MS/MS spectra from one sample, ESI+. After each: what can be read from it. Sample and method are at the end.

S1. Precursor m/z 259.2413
97.1002	54	C7H13+
109.1021	78	C8H13+
123.1180	58	C9H15+
135.1165	185	C10H15+
149.1330	46	C11H17+
163.1476	153	C12H19+ (C7H12 lost)
177.1638	258	C13H21+ (C6H10 lost)
189.1620	115	C14H21+ (C5H10 lost)
203.1806	56	C15H23+ (C4H8 lost)
259.2415	999	C19H31+ precursor
Call: The ion is C19H31+. It comes off at 439 s.

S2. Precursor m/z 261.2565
95.0855	669	C7H11+
109.1017	563	C8H13+
123.1162	571	C9H15+
135.1185	314	C10H15+
149.1313	331	C11H17+
151.1492	419	C11H19+
165.1638	244	C12H21+ (C7H12 lost)
191.1778	291	C14H23+ (C5H10 lost)
205.1961	356	C15H25+ (C4H8 lost)
261.2579	999	C19H33+ precursor
Call: The ion is C19H33+. It comes off at 463 s.

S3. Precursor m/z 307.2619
95.0839	91	C7H11+
109.1021	84	C8H13+
137.1333	47	C10H17+
191.1767	47
215.1825	47
261.2571	120	C19H33+ (CH2O2 lost)
272.2393	47
289.2506	67	C20H33O+ (H2O lost)
290.2495	50
307.2625	999	C20H35O2+ precursor
Call: The ion is C20H35O2+. It comes off at 464 s.

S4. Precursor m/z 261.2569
95.0862	561	C7H11+
109.1018	594	C8H13+
111.1141	200
123.1174	392	C9H15+
135.1138	208
149.1317	361	C11H17+
151.1483	282	C11H19+
205.1961	519	C15H25+ (C4H8 lost)
206.2036	262
261.2561	999	C19H33+ precursor
Call: The ion is C19H33+. It comes off at 464 s.

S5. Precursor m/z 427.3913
107.0848	94	C8H11+
109.1008	144	C8H13+
149.1318	118	C11H17+
163.1478	168	C12H19+
191.1799	313	C14H23+
207.1743	147	C14H23O+
219.2100	235	C16H27+
409.3815	356	C30H49+ (H2O lost)
410.3873	155
427.3927	999	C30H51O+ precursor
Call: The ion is C30H51O+. Likely class: Prenol lipids. It comes off at 472 s.

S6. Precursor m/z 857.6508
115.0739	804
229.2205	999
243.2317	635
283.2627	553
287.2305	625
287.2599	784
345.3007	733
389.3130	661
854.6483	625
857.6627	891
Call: Unknown. It comes off at 477 s.

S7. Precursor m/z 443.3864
109.1011	334	C8H13+
189.1630	210	C14H21+
191.1821	226
203.1792	361	C15H23+
231.2119	204	C17H27+
299.2714	217	C22H35+
407.3700	490	C30H47+ (2 H2O lost)
408.3726	288
425.3784	563	C30H49O+ (H2O lost)
443.3883	999	C30H51O2+ precursor
Call: The ion is C30H51O2+. It comes off at 487 s.
Chance of each structure for C30H52O3 [M+H-H2O]+: Panaxadiol, CC1(C)CCCC(C)(C2CCC3(C)C2C(O)CC2C4(C)CCC(O)C(C)(C)C4CCC23C)O1 (0.15); not listed (0.85)

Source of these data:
Mass spectrometer: maXis
Study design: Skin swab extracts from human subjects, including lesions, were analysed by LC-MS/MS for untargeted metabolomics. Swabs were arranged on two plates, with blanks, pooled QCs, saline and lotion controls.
Run type: blank
Project: skin swabs
Keywords: skin swabs, lesions
